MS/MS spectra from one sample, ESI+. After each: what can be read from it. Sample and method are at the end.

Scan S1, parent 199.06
123.0441 16 C7H7O2+ loss of C2H4O3
125.0234 3 C6H5O3+ loss of C3H6O2
140.0466 100 C7H8O3+•
155.0700 23 C8H11O3+ loss of CO2
167.0337 2 C8H7O4+ loss of CH4O
181.0493 6 C9H9O4+ loss of H2O
Call: Putatively Syringic acid (C9H10O5, [M+H]+): COc1cc(C(=O)O)cc(OC)c1O. Retention 154 s.

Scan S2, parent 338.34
100.0760 54 C5H10NO+
107.0858 48 C8H11+
109.1014 77 C8H13+
111.0807 48
111.1171 82 C8H15+
114.0915 62 C6H12NO+
121.1013 79 C9H13+
123.1169 46 C9H15+
125.0962 35 C8H13O+
125.1325 30
128.1070 42 C7H14NO+
135.1168 100 C10H15+
139.1116 32 C9H15O+ loss of C13H29N
149.1324 75 C11H17+ loss of C11H27NO
163.1479 43 C12H19+ loss of C10H25NO
303.3042 73 C22H39+ loss of H2O + NH3
321.3148 59 C22H41O+ loss of NH3
338.3412 81 precursor
Call: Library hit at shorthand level: FA 22:1 amide | C22H43NO | [M+H]+. Retention 458 s.

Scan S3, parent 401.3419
107.0857 39 C8H11+
109.1015 52 C8H13+
119.0860 25 C9H11+
121.1014 41 C9H13+
123.1168 30 C9H15+
133.1011 30 C10H13+
135.1167 51 C10H15+
147.1167 35 C11H15+
149.1328 29 C11H17+
157.1015 26 C12H13+
159.1168 32 C12H15+
161.1321 27
163.1480 29
199.1481 23 C15H19+
247.2419 30 C18H31+ loss of C9H14O2
365.3208 100 C27H41+ loss of 2 H2O
383.3305 90 C27H43O+ loss of H2O
401.3447 76 precursor
Call: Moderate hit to 7-Oxocholesterol, C1CC2C3C(=O)C=C4CC(O)CCC4(C)C3CCC2(C)C1C(C)CCCC(C)C; C27H44O2 as [M+H]+. The formula is firmer than the structure. Retention 403 s.

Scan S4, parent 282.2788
100.0761 38 C5H10NO+ loss of C13H26
107.0858 29 C8H11+ loss of C10H25NO
109.1014 45 C8H13+ loss of C10H23NO
111.0807 31 C7H11O+ loss of C11H25N
111.1171 59 C8H15+ loss of C10H21NO
114.0916 52 C6H12NO+ loss of C12H24
121.1013 55 C9H13+ loss of C9H23NO
123.1169 22 C9H15+ loss of C9H21NO
125.0962 27 C8H13O+ loss of C10H23N
128.1069 28 C7H14NO+ loss of C11H22
135.1168 75 C10H15+ loss of C8H21NO
139.1116 23 C9H15O+ loss of C9H21N
149.1324 55 C11H17+ loss of C7H19NO
163.1479 33
177.1636 23
247.2416 68 C18H31+ loss of H2O + NH3
265.2522 50 C18H33O+ loss of NH3
282.2787 100 precursor
Call: Tentative: FA 18:1 amide (C18H35NO, [M+H]+). Retention 392 s.

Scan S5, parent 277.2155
105.0701 20 C8H9+ loss of C10H20O2
107.0859 43 C8H11+ loss of C10H18O2
109.1015 20 C8H13+ loss of C10H16O2
119.0858 19 C9H11+ loss of C9H18O2
121.1015 30 C9H13+ loss of C9H16O2
123.1172 7 C9H15+ loss of C9H14O2
133.1012 31 C10H13+ loss of C8H16O2
135.1168 27 C10H15+ loss of C8H14O2
147.1171 24 C11H15+ loss of C7H14O2
149.1325 21 C11H17+ loss of C7H12O2
151.1119 15 C10H15O+ loss of C8H14O
159.1171 6 C12H15+ loss of C6H14O2
161.1326 18 C12H17+ loss of C6H12O2
165.1275 16
171.1164 12
175.1477 12 C13H19+ loss of C5H10O2
259.2057 19 C18H27O+ loss of H2O
277.2161 100 precursor
Call: Level 3: C18H28O2 | [M+H]+ | FA 18:4 or isomer. Retention 463 s.

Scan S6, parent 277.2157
105.0702 16 C8H9+ loss of C10H20O2
107.0858 37 C8H11+ loss of C10H18O2
109.1013 20 C8H13+ loss of C10H16O2
111.0806 12 C7H11O+ loss of C11H18O
119.0856 19 C9H11+ loss of C9H18O2
121.1013 33 C9H13+ loss of C9H16O2
133.1012 20 C10H13+ loss of C8H16O2
135.1168 34 C10H15+ loss of C8H14O2
145.1007 11 C11H13+ loss of C7H16O2
147.1167 22 C11H15+ loss of C7H14O2
149.1324 25 C11H17+ loss of C7H12O2
151.1116 18 C10H15O+ loss of C8H14O
157.0833 19
161.1323 18 C12H17+ loss of C6H12O2
163.1114 22 C11H15O+ loss of C7H14O
241.1950 11 C18H25+ loss of 2 H2O
259.2051 16 C18H27O+ loss of H2O
277.2156 100 precursor
Call: Level 3: C18H28O2 | [M+H]+ | FA 18:4 or isomer. Retention 228 s.

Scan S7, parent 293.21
107.0858 41 C8H11+ loss of C10H18O3
109.1015 29 C8H13+ loss of C10H16O3
119.0857 31 C9H11+ loss of C9H18O3
121.1012 31 C9H13+ loss of C9H16O3
125.0961 38
133.1012 34 C10H13+ loss of C8H16O3
135.0804 29 C9H11O+ loss of C9H18O2
137.0961 29
145.1012 30 C11H13+ loss of C7H16O3
147.1164 36 C11H15+ loss of C7H14O3
149.0960 54 C10H13O+ loss of C8H16O2
151.1116 74 C10H15O+ loss of C8H14O2
163.1114 44 C11H15O+ loss of C7H14O2
177.1274 38 C12H17O+ loss of C6H12O2
223.1325 32
257.1898 35 C18H25O+ loss of 2 H2O
275.2001 100 C18H27O2+ loss of H2O
293.2106 95 precursor
Call: Tentative: 8-[3-oxo-2-[(E)-pent-2-enyl]cyclopenten-1-yl]octanoic acid (C18H28O3, [M+H]+), CCC=CCC1=C(CCCCCCCC(=O)O)CCC1=O, or a close isomer. Retention 261 s.

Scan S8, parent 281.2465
105.0701 35 C8H9+ loss of C10H24O2
107.0858 49 C8H11+ loss of C10H22O2
109.1014 100 C8H13+ loss of C10H20O2
111.1170 58 C8H15+ loss of C10H18O2
119.0856 46 C9H11+ loss of C9H22O2
121.1012 49 C9H13+ loss of C9H20O2
123.1168 57 C9H15+ loss of C9H18O2
133.1011 77 C10H13+ loss of C8H20O2
135.1168 38 C10H15+ loss of C8H18O2
137.0959 31 C9H13O+ loss of C9H20O
137.1323 29 C10H17+ loss of C8H16O2
147.1167 69 C11H15+ loss of C7H18O2
149.1324 32 C11H17+ loss of C7H16O2
151.1116 29 C10H15O+ loss of C8H18O
161.1322 61
175.1479 38
219.1740 40
245.2259 68 C18H29+ loss of 2 H2O
Call: Tentative: FA 18:2 (C18H32O2, [M+H]+). Retention 296 s.

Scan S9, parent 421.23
141.0884 4 C6H14NaO2+
146.9816 90 C2H5NaO4P+
203.0442 19 C6H13NaO4P+
221.0547 34 C6H15NaO5P+
321.1432 87 C12H27NaO6P+ loss of C6H12O
421.2318 100 precursor
Call: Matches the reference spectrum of Tri(butoxyethyl)phosphate. Formula C18H39O7P, ion [M+Na]+, structure CCCCOCCOP(=O)(OCCOCCCC)OCCOCCCC. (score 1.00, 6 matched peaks). Retention 331 s.

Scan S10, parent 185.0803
107.0857 4
110.0364 6
111.0443 3 C6H7O2+ loss of C3H6O2
121.1012 15
125.0597 33 C7H9O2+ loss of C2H4O2
139.0387 4 C7H7O3+ loss of C2H6O
139.1115 7
149.0958 2
153.0544 100 C8H9O3+ loss of CH4O
154.0622 28 C8H10O3+•
170.0570 5
185.0807 42 precursor
Call: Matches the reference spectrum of 3,4,5-Trimethoxyphenol. Formula C9H12O4, ion [M+H]+, structure COc1cc(O)cc(OC)c1OC. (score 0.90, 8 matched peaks). Retention 178 s.

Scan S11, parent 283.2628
107.0858 58 C8H11+ loss of C10H24O2
109.1015 67 C8H13+ loss of C10H22O2
111.0808 30 C7H11O+ loss of C11H24O
111.1171 44 C8H15+ loss of C10H20O2
121.1013 95 C9H13+ loss of C9H22O2
123.1167 29 C9H15+ loss of C9H20O2
125.0961 42 C8H13O+ loss of C10H22O
135.1168 100 C10H15+ loss of C8H20O2
139.1116 45 C9H15O+ loss of C9H20O
149.1324 99 C11H17+ loss of C7H18O2
153.1274 35 C10H17O+ loss of C8H18O
163.1479 54
167.1427 23 C11H19O+ loss of C7H16O
177.1635 50
181.1585 17 C12H21O+ loss of C6H14O
191.1792 28
247.2417 53 C18H31+ loss of 2 H2O
265.2519 18 C18H33O+ loss of H2O
Call: Tentative: FA 18:1 (C18H34O2, [M+H]+). Retention 396 s.

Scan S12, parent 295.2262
105.0702 44 C8H9+ loss of C10H22O3
107.0858 65 C8H11+ loss of C10H20O3
109.1015 45 C8H13+ loss of C10H18O3
119.0857 49 C9H11+ loss of C9H20O3
121.1012 46 C9H13+ loss of C9H18O3
123.0804 41
125.0962 50
133.1012 67 C10H13+ loss of C8H18O3
135.1167 71 C10H15+ loss of C8H16O3
147.1166 49 C11H15+ loss of C7H16O3
151.1117 55 C10H15O+ loss of C8H16O2
153.1273 49
161.1321 40 C12H17+ loss of C6H14O3
165.1269 35 C11H17O+ loss of C7H14O2
179.1430 57 C12H19O+ loss of C6H12O2
259.2049 44 C18H27O+ loss of 2 H2O
277.2153 100 C18H29O2+ loss of H2O
295.2273 46 precursor
Call: Tentative: FA 18:3;O (C18H30O3, [M+H]+). Retention 290 s.

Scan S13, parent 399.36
105.0701 18
109.1014 21
133.1011 22 C10H13+
135.1167 17 C10H15+
145.1010 23 C11H13+
147.1166 27 C11H15+
159.1167 78 C12H15+
161.1322 44 C12H17+
173.1323 32 C13H17+
175.1479 15
177.1272 17 C12H17O+
187.1479 17 C14H19+
199.1479 21 C15H19+
201.1635 16 C15H21+ loss of C13H26O
213.1634 26 C16H21+ loss of C12H26O
255.2102 24 C19H27+ loss of C9H20O
381.3510 100 C28H45+ loss of H2O
399.3618 23 precursor
Call: Level 3: C28H46O | [M+H]+ | Brassicasterol or isomer | CC(C)C(C)C=CC(C)C1CCC2C3CC=C4CC(O)CCC4(C)C3CCC12C. Retention 442 s.

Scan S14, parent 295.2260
105.0702 28 C8H9+ loss of C10H22O3
107.0858 40 C8H11+ loss of C10H20O3
109.0648 17
109.1014 35 C8H13+ loss of C10H18O3
119.0857 26 C9H11+ loss of C9H20O3
121.1012 25 C9H13+ loss of C9H18O3
125.0962 19
133.1011 37 C10H13+ loss of C8H18O3
135.1168 26 C10H15+ loss of C8H16O3
147.1167 40 C11H15+ loss of C7H16O3
149.1322 18 C11H17+ loss of C7H14O3
151.1116 100 C10H15O+ loss of C8H16O2
161.1324 32 C12H17+ loss of C6H14O3
165.1273 23 C11H17O+ loss of C7H14O2
179.1429 20 C12H19O+ loss of C6H12O2
231.2101 19 C17H27+ loss of CH2O2 + H2O
249.2213 21 C17H29O+ loss of CH2O2
277.2158 76 C18H29O2+ loss of H2O
Call: C18H30O3, [M+H]+: FA 18:3;O or an isomer (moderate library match). Retention 334 s.

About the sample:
Organisms in the study include: Homo sapiens, Felis catus
Mass spectrometer: qExactive
Preparation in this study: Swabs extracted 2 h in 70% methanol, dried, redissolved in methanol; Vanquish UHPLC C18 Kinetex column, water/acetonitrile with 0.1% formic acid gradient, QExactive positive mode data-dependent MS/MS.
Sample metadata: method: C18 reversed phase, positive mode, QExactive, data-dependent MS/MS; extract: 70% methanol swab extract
Study: Fermentation Festival Samples GNPS
Keywords: Fermentation
